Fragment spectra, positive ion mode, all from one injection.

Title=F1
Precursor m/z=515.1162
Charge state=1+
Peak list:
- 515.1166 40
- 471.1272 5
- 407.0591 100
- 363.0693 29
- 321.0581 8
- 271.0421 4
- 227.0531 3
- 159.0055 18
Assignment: Likely formula C23H24O12 ([M+Na]+, ion C23H24NaO12+). Observed at 652 s.
Peak assignments: 515.1166: C23H24NaO12+ precursor | 471.1272: C22H24NaO10+ (loss of CO2) | 407.0591: C16H16NaO11+ | 363.0693: C15H16NaO9+ | 321.0581: C13H14NaO8+ | 271.0421: C9H12NaO8+ | 159.0055: C7H4NaO3+

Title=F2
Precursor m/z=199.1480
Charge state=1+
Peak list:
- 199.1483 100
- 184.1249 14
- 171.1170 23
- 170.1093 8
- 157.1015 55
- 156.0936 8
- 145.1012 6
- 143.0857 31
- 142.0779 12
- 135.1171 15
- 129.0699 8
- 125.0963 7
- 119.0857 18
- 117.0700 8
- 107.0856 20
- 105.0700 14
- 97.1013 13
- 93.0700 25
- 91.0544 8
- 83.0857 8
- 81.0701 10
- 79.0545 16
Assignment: Ion formula C15H19+; adduct and structure open. Observed at 669 s.
Peak assignments: 199.1483: C15H19+ precursor | 184.1249: C14H16+• | 171.1170: C13H15+ (loss of C2H4) | 170.1093: C13H14+• | 157.1015: C12H13+ (loss of C3H6) | 156.0936: C12H12+• | 145.1012: C11H13+ (loss of C4H6) | 143.0857: C11H11+ (loss of C4H8) | 142.0779: C11H10+• | 135.1171: C10H15+ (loss of C5H4) | 129.0699: C10H9+ (loss of C5H10) | 119.0857: C9H11+ (loss of C6H8) | 117.0700: C9H9+ (loss of C6H10) | 107.0856: C8H11+ (loss of C7H8) | 105.0700: C8H9+ (loss of C7H10) | 97.1013: C7H13+ | 93.0700: C7H9+ | 91.0544: C7H7+ | 83.0857: C6H11+ | 81.0701: C6H9+ | 79.0545: C6H7+

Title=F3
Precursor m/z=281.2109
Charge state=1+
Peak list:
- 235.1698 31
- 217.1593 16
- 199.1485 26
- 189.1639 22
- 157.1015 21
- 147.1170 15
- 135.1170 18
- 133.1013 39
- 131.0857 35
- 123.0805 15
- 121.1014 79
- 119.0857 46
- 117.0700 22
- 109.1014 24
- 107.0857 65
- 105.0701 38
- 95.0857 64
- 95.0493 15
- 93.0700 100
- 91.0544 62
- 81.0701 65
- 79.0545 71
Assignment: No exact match. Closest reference: ilicic acid, C=C(C(=O)O)C1CCC2(C)CCCC(C)(O)C2C1 ([M+H]+ 253.1798), shifted by +28.0313 (+C2H4). (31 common, 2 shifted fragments) Likely C17H28O3, observed as [M+H]+. Treat the relationship as a lead only. Observed at 658 s.
Peak assignments: 235.1698: C15H23O2+ (loss of C2H6O) | 217.1593: C15H21O+ (loss of C2H8O2) | 199.1485: C15H19+ (loss of C2H10O3) | 189.1639: C14H21+ (loss of C3H8O3) | 147.1170: C11H15+ | 135.1170: C10H15+ | 133.1013: C10H13+ | 131.0857: C10H11+ | 123.0805: C8H11O+ | 121.1014: C9H13+ | 119.0857: C9H11+ | 117.0700: C9H9+ | 109.1014: C8H13+ | 107.0857: C8H11+ | 105.0701: C8H9+ | 95.0857: C7H11+ | 93.0700: C7H9+ | 91.0544: C7H7+ | 81.0701: C6H9+ | 79.0545: C6H7+

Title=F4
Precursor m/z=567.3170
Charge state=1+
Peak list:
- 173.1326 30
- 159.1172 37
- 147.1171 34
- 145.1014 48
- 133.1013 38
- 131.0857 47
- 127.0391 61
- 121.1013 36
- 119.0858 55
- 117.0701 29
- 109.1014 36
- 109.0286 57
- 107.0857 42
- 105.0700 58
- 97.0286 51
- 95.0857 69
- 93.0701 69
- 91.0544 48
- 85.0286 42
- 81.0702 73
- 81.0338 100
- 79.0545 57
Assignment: Ion formula C30H47O10+; adduct and structure open. Observed at 660 s.
Peak assignments: 173.1326: C13H17+ | 159.1172: C12H15+ | 147.1171: C11H15+ | 145.1014: C11H13+ | 133.1013: C10H13+ | 131.0857: C10H11+ | 127.0391: C6H7O3+ | 121.1013: C9H13+ | 119.0858: C9H11+ | 117.0701: C9H9+ | 109.1014: C8H13+ | 109.0286: C6H5O2+ | 107.0857: C8H11+ | 105.0700: C8H9+ | 97.0286: C5H5O2+ | 95.0857: C7H11+ | 93.0701: C7H9+ | 91.0544: C7H7+ | 85.0286: C4H5O2+ | 81.0702: C6H9+ | 81.0338: C5H5O+ | 79.0545: C6H7+

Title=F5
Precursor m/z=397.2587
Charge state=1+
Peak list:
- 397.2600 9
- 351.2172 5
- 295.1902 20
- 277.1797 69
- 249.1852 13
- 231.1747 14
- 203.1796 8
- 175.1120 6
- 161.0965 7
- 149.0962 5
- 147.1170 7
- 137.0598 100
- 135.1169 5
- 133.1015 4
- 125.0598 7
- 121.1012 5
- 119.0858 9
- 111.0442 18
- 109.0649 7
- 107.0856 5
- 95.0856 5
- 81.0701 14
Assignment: Ion formula C22H37O6+; adduct and structure open. Observed at 677 s.
Peak assignments: 397.2600: C22H37O6+ precursor | 351.2172: C20H31O5+ (loss of C2H6O) | 295.1902: C17H27O4+ | 277.1797: C17H25O3+ | 249.1852: C16H25O2+ | 231.1747: C16H23O+ | 203.1796: C15H23+ | 175.1120: C12H15O+ | 161.0965: C11H13O+ | 149.0962: C10H13O+ | 147.1170: C11H15+ | 137.0598: C8H9O2+ | 135.1169: C10H15+ | 133.1015: C10H13+ | 125.0598: C7H9O2+ | 121.1012: C9H13+ | 119.0858: C9H11+ | 111.0442: C6H7O2+ | 109.0649: C7H9O+ | 107.0856: C8H11+ | 95.0856: C7H11+ | 81.0701: C6H9+

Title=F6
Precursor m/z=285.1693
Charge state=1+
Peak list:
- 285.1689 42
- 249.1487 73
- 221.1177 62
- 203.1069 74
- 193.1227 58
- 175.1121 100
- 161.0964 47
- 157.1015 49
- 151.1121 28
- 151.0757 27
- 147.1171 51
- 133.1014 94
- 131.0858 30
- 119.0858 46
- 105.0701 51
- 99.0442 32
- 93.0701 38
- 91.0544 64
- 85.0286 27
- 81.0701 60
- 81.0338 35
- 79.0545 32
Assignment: Tentative composition C15H25O5+. Observed at 657 s.
Peak assignments: 285.1689: C15H25O5+ precursor | 249.1487: C15H21O3+ (loss of 2 H2O) | 221.1177: C13H17O3+ (loss of C2H8O2) | 203.1069: C13H15O2+ (loss of C2H10O3) | 193.1227: C12H17O2+ (loss of C3H8O3) | 175.1121: C12H15O+ | 157.1015: C12H13+ | 151.1121: C10H15O+ | 151.0757: C9H11O2+ | 147.1171: C11H15+ | 133.1014: C10H13+ | 131.0858: C10H11+ | 119.0858: C9H11+ | 105.0701: C8H9+ | 99.0442: C5H7O2+ | 93.0701: C7H9+ | 91.0544: C7H7+ | 85.0286: C4H5O2+ | 81.0701: C6H9+ | 81.0338: C5H5O+ | 79.0545: C6H7+

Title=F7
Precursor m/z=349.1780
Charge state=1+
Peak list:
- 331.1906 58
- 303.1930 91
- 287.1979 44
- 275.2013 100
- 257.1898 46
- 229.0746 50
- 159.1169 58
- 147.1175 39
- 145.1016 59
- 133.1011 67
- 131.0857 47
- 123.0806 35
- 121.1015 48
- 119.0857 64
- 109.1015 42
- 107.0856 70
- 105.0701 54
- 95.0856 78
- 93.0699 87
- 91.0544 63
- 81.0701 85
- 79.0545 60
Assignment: Likely formula C18H30O4 ([M+K]+, ion C18H30KO4+). Observed at 667 s.
Peak assignments: 275.2013: C18H27O2+ (loss of H3KO2) | 257.1898: C18H25O+ (loss of H5KO3) | 159.1169: C12H15+ | 147.1175: C11H15+ | 145.1016: C11H13+ | 133.1011: C10H13+ | 131.0857: C10H11+ | 123.0806: C8H11O+ | 121.1015: C9H13+ | 119.0857: C9H11+ | 109.1015: C8H13+ | 107.0856: C8H11+ | 105.0701: C8H9+ | 95.0856: C7H11+ | 93.0699: C7H9+ | 91.0544: C7H7+ | 81.0701: C6H9+ | 79.0545: C6H7+

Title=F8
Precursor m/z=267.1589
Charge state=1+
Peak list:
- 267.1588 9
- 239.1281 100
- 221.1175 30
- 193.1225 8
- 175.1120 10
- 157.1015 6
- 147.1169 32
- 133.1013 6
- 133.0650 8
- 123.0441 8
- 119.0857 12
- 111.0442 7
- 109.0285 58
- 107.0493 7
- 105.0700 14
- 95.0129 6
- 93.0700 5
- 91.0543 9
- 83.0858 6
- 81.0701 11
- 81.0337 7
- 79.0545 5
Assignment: Likely formula C15H22O4 ([M+H]+, ion C15H23O4+). Class: Fatty Acyls. Observed at 673 s.
Possible structures for C15H22O4 [M+H]+ (probability): CCOC(=O)CCCCCCCc1ccc(C=O)o1 (in silico), p=0.15 | other, p=0.85
Peak assignments: 267.1588: C15H23O4+ precursor | 239.1281: C13H19O4+ (loss of C2H4) | 221.1175: C13H17O3+ (loss of C2H6O) | 193.1225: C12H17O2+ (loss of C3H6O2) | 175.1120: C12H15O+ (loss of C3H8O3) | 157.1015: C12H13+ | 147.1169: C11H15+ | 133.1013: C10H13+ | 133.0650: C9H9O+ | 123.0441: C7H7O2+ | 119.0857: C9H11+ | 111.0442: C6H7O2+ | 109.0285: C6H5O2+ | 107.0493: C7H7O+ | 105.0700: C8H9+ | 95.0129: C5H3O2+ | 93.0700: C7H9+ | 91.0543: C7H7+ | 83.0858: C6H11+ | 81.0701: C6H9+ | 81.0337: C5H5O+ | 79.0545: C6H7+

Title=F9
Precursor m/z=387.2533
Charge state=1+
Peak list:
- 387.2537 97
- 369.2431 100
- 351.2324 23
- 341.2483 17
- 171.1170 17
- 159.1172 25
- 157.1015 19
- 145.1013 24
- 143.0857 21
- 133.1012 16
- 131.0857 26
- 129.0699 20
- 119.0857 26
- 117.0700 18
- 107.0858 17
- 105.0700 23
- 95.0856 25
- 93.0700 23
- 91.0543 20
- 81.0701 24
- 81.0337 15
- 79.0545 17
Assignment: Ion formula C24H35O4+; adduct and structure open. Observed at 660 s.
Peak assignments: 387.2537: C24H35O4+ precursor | 369.2431: C24H33O3+ (loss of H2O) | 351.2324: C24H31O2+ (loss of 2 H2O) | 341.2483: C23H33O2+ (loss of CH2O2) | 171.1170: C13H15+ | 159.1172: C12H15+ | 157.1015: C12H13+ | 145.1013: C11H13+ | 143.0857: C11H11+ | 133.1012: C10H13+ | 131.0857: C10H11+ | 129.0699: C10H9+ | 119.0857: C9H11+ | 117.0700: C9H9+ | 107.0858: C8H11+ | 105.0700: C8H9+ | 95.0856: C7H11+ | 93.0700: C7H9+ | 91.0543: C7H7+ | 81.0701: C6H9+ | 81.0337: C5H5O+ | 79.0545: C6H7+

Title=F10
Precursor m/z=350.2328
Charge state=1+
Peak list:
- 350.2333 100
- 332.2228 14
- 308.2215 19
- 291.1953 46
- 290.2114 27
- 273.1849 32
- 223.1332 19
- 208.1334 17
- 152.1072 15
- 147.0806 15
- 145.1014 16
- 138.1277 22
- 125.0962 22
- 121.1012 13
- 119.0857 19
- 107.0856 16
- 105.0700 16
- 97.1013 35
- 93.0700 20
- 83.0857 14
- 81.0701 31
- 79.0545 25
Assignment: Ion formula C20H32NO4+; adduct and structure open. Observed at 693 s.
Peak assignments: 350.2333: C20H32NO4+ precursor | 332.2228: C20H30NO3+ (loss of H2O) | 308.2215: C18H30NO3+ (loss of C2H2O) | 291.1953: C18H27O3+ (loss of C2H5NO) | 290.2114: C18H28NO2+ (loss of C2H4O2) | 273.1849: C18H25O2+ (loss of C2H7NO2) | 223.1332: C13H19O3+ | 208.1334: C12H18NO2+ | 152.1072: C9H14NO+ | 147.0806: C10H11O+ | 145.1014: C11H13+ | 138.1277: C9H16N+ | 125.0962: C8H13O+ | 121.1012: C9H13+ | 119.0857: C9H11+ | 107.0856: C8H11+ | 105.0700: C8H9+ | 97.1013: C7H13+ | 93.0700: C7H9+ | 83.0857: C6H11+ | 81.0701: C6H9+ | 79.0545: C6H7+

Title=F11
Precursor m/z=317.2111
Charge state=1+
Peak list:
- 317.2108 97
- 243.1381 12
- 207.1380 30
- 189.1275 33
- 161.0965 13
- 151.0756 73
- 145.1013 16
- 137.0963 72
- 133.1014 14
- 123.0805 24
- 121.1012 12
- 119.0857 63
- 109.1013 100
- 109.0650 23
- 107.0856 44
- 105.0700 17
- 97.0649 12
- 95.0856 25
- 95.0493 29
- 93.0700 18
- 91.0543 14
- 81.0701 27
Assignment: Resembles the [M+H-H2O]+ spectrum of FA 18:4+1O (CCC=CCC1C(=O)C=CC1CCCCCCCC(=O)O, m/z 275.2006); the precursor differs by +C2H2O. (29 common, 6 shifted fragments) That gives C20H29O3+. The formula is firmer than the structure. Observed at 669 s.
Peak assignments: 317.2108: C20H29O3+ precursor | 243.1381: C16H19O2+ (loss of C4H10O) | 207.1380: C13H19O2+ | 189.1275: C13H17O+ | 161.0965: C11H13O+ | 151.0756: C9H11O2+ | 145.1013: C11H13+ | 137.0963: C9H13O+ | 133.1014: C10H13+ | 123.0805: C8H11O+ | 121.1012: C9H13+ | 119.0857: C9H11+ | 109.1013: C8H13+ | 109.0650: C7H9O+ | 107.0856: C8H11+ | 105.0700: C8H9+ | 95.0856: C7H11+ | 95.0493: C6H7O+ | 93.0700: C7H9+ | 91.0543: C7H7+ | 81.0701: C6H9+

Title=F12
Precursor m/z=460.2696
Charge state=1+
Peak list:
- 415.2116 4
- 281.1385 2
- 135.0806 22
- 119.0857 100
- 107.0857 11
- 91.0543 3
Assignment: Level 4: C26H38NO6+. Observed at 673 s.
Peak assignments: 415.2116: C24H31O6+ (loss of C2H7N) | 135.0806: C9H11O+ | 119.0857: C9H11+ | 107.0857: C8H11+

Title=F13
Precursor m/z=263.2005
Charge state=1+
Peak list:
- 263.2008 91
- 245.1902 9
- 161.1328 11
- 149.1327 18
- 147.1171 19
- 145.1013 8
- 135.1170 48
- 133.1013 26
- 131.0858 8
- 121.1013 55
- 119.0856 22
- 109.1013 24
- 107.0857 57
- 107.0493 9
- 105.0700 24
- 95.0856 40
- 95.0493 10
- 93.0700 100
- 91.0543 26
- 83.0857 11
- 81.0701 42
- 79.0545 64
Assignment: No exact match. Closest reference: FA 18:3;O ([M+H-H2O]+ 277.2162), shifted by -14.0157 (-CH2). 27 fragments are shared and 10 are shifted. That gives C17H27O2+. Treat the relationship as a lead only. Observed at 691 s.
Peak assignments: 263.2008: C17H27O2+ precursor | 245.1902: C17H25O+ (loss of H2O) | 161.1328: C12H17+ | 149.1327: C11H17+ | 147.1171: C11H15+ | 145.1013: C11H13+ | 135.1170: C10H15+ | 133.1013: C10H13+ | 131.0858: C10H11+ | 121.1013: C9H13+ | 119.0856: C9H11+ | 109.1013: C8H13+ | 107.0857: C8H11+ | 107.0493: C7H7O+ | 105.0700: C8H9+ | 95.0856: C7H11+ | 95.0493: C6H7O+ | 93.0700: C7H9+ | 91.0543: C7H7+ | 83.0857: C6H11+ | 81.0701: C6H9+ | 79.0545: C6H7+

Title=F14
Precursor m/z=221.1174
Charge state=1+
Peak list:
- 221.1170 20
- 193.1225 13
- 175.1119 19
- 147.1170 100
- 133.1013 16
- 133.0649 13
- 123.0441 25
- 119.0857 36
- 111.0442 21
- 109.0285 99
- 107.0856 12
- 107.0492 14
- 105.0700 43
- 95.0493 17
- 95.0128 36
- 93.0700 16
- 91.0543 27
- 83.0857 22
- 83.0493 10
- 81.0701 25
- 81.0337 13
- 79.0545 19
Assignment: Ion formula C13H17O3+; adduct and structure open. May be an in-source fragment of F8. Observed at 674 s.
Peak assignments: 221.1170: C13H17O3+ precursor | 193.1225: C12H17O2+ (loss of CO) | 175.1119: C12H15O+ (loss of CH2O2) | 147.1170: C11H15+ (loss of C2H2O3) | 133.1013: C10H13+ (loss of C3H4O3) | 133.0649: C9H9O+ (loss of C4H8O2) | 123.0441: C7H7O2+ (loss of C6H10O) | 119.0857: C9H11+ | 111.0442: C6H7O2+ | 109.0285: C6H5O2+ | 107.0856: C8H11+ | 107.0492: C7H7O+ | 105.0700: C8H9+ | 95.0493: C6H7O+ | 95.0128: C5H3O2+ | 93.0700: C7H9+ | 91.0543: C7H7+ | 83.0857: C6H11+ | 83.0493: C5H7O+ | 81.0701: C6H9+ | 81.0337: C5H5O+ | 79.0545: C6H7+

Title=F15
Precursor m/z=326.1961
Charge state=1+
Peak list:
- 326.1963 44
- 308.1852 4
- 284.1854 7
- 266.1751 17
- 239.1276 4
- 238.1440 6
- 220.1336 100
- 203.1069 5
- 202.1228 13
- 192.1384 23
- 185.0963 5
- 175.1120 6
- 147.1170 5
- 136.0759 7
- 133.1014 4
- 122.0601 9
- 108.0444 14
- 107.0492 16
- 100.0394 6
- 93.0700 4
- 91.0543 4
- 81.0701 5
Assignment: Tentative composition C17H28NO5+. Observed at 672 s.
Peak assignments: 326.1963: C17H28NO5+ precursor | 284.1854: C15H26NO4+ (loss of C2H2O) | 266.1751: C15H24NO3+ (loss of C2H4O2) | 239.1276: C13H19O4+ (loss of C4H9NO) | 238.1440: C13H20NO3+ (loss of C4H8O2) | 220.1336: C13H18NO2+ | 192.1384: C12H18NO+ | 175.1120: C12H15O+ | 147.1170: C11H15+ | 136.0759: C8H10NO+ | 133.1014: C10H13+ | 122.0601: C7H8NO+ | 108.0444: C6H6NO+ | 107.0492: C7H7O+ | 100.0394: C4H6NO2+ | 93.0700: C7H9+ | 81.0701: C6H9+

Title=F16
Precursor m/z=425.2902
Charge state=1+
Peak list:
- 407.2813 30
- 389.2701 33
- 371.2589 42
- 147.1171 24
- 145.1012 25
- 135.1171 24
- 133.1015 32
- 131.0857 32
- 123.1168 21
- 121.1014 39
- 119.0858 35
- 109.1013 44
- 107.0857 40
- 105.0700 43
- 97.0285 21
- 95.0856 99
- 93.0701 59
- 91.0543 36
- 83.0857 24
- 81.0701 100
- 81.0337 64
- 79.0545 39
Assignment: Ion formula C24H41O6+; adduct and structure open. Observed at 690 s.
Peak assignments: 407.2813: C24H39O5+ (loss of H2O) | 389.2701: C24H37O4+ (loss of 2 H2O) | 371.2589: C24H35O3+ (loss of 3 H2O) | 147.1171: C11H15+ | 145.1012: C11H13+ | 135.1171: C10H15+ | 133.1015: C10H13+ | 131.0857: C10H11+ | 123.1168: C9H15+ | 121.1014: C9H13+ | 119.0858: C9H11+ | 109.1013: C8H13+ | 107.0857: C8H11+ | 105.0700: C8H9+ | 97.0285: C5H5O2+ | 95.0856: C7H11+ | 93.0701: C7H9+ | 91.0543: C7H7+ | 83.0857: C6H11+ | 81.0701: C6H9+ | 81.0337: C5H5O+ | 79.0545: C6H7+

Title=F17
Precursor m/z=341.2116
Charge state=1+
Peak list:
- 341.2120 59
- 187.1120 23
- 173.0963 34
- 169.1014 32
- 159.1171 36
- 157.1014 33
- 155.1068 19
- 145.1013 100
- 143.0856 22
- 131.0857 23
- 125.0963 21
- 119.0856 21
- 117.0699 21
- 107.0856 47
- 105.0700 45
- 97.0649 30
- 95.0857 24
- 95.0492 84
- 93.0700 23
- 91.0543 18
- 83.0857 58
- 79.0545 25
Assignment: Ion formula C22H29O3+; adduct and structure open. Observed at 666 s.
Peak assignments: 341.2120: C22H29O3+ precursor | 187.1120: C13H15O+ | 173.0963: C12H13O+ | 169.1014: C13H13+ | 159.1171: C12H15+ | 157.1014: C12H13+ | 155.1068: C9H15O2+ | 145.1013: C11H13+ | 143.0856: C11H11+ | 131.0857: C10H11+ | 125.0963: C8H13O+ | 119.0856: C9H11+ | 117.0699: C9H9+ | 107.0856: C8H11+ | 105.0700: C8H9+ | 97.0649: C6H9O+ | 95.0857: C7H11+ | 95.0492: C6H7O+ | 93.0700: C7H9+ | 91.0543: C7H7+ | 83.0857: C6H11+ | 79.0545: C6H7+

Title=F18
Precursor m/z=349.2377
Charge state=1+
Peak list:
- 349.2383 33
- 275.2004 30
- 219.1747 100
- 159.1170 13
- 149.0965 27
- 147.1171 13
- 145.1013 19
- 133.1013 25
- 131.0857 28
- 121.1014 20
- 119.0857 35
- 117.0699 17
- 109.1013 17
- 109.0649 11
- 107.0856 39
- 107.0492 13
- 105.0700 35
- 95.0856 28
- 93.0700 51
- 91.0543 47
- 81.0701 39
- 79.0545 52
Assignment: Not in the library, but it fragments like FA 18:4;O offset by +56.0262 = +C3H4O. (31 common, 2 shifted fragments) So [M+H]+ of C21H32O4. The scaffold is a hypothesis. Observed at 687 s.
Peak assignments: 349.2383: C21H33O4+ precursor | 275.2004: C18H27O2+ (loss of C3H6O2) | 159.1170: C12H15+ | 149.0965: C10H13O+ | 147.1171: C11H15+ | 145.1013: C11H13+ | 133.1013: C10H13+ | 131.0857: C10H11+ | 121.1014: C9H13+ | 119.0857: C9H11+ | 117.0699: C9H9+ | 109.1013: C8H13+ | 107.0856: C8H11+ | 107.0492: C7H7O+ | 105.0700: C8H9+ | 95.0856: C7H11+ | 93.0700: C7H9+ | 91.0543: C7H7+ | 81.0701: C6H9+ | 79.0545: C6H7+

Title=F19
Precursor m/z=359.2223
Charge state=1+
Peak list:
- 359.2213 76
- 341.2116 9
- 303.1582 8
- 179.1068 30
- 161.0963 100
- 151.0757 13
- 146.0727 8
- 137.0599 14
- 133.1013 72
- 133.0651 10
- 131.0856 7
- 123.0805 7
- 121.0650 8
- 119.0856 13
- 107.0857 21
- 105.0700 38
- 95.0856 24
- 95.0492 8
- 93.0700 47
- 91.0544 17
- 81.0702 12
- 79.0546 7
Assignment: Likely formula C22H30O4 ([M+H]+, ion C22H31O4+). Observed at 686 s.
Possible structures for C22H30O4 [M+H]+ (probability): Canrenoic acid, CC12CCC(=O)C=C1C=CC1C2CCC2(C)C1CCC2(O)CCC(=O)O, p=0.17 | CC1C=C(CC=CCCCCCCC=CCC2=CC(C)OC2=O)C(=O)O1, p=0.06 | Indoxamycin D, CC=C(CO)C1OC2C(C)=CC(C)(C=CC(=O)O)C3C(C)=CC1(C)C23C, p=0.05 | Indoxamycin E, CC(=CCO)C1OC2C(C)=CC(C)(C=CC(=O)O)C3C(C)=CC1(C)C23C, p=0.05 | other, p=0.67
Peak assignments: 359.2213: C22H31O4+ precursor | 341.2116: C22H29O3+ (loss of H2O) | 179.1068: C11H15O2+ | 161.0963: C11H13O+ | 151.0757: C9H11O2+ | 137.0599: C8H9O2+ | 133.1013: C10H13+ | 133.0651: C9H9O+ | 131.0856: C10H11+ | 123.0805: C8H11O+ | 121.0650: C8H9O+ | 119.0856: C9H11+ | 107.0857: C8H11+ | 105.0700: C8H9+ | 95.0856: C7H11+ | 95.0492: C6H7O+ | 93.0700: C7H9+ | 91.0544: C7H7+ | 81.0702: C6H9+ | 79.0546: C6H7+

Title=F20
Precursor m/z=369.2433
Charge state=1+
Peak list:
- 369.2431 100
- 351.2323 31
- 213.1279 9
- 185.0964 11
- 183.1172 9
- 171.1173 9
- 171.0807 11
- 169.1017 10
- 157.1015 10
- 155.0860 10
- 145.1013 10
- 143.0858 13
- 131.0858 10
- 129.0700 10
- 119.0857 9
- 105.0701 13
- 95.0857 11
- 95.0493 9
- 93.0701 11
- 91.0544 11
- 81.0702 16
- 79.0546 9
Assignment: Tentative composition C24H33O3+. Observed at 659 s.
Peak assignments: 369.2431: C24H33O3+ precursor | 351.2323: C24H31O2+ (loss of H2O) | 213.1279: C15H17O+ | 185.0964: C13H13O+ | 183.1172: C14H15+ | 171.1173: C13H15+ | 171.0807: C12H11O+ | 169.1017: C13H13+ | 157.1015: C12H13+ | 155.0860: C12H11+ | 145.1013: C11H13+ | 143.0858: C11H11+ | 131.0858: C10H11+ | 129.0700: C10H9+ | 119.0857: C9H11+ | 105.0701: C8H9+ | 95.0857: C7H11+ | 95.0493: C6H7O+ | 93.0701: C7H9+ | 91.0544: C7H7+ | 81.0702: C6H9+ | 79.0546: C6H7+

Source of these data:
Study organism: Solanum lycopersicum
Mass spectrometer: Q Exactive
Preparation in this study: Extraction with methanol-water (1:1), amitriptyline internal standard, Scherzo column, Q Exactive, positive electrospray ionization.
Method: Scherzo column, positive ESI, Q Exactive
Extract: methanol-water (1:1)
Material: soil
Title: Tomato Endophyte Positive Mode
Keywords: Tomato, Endophyte
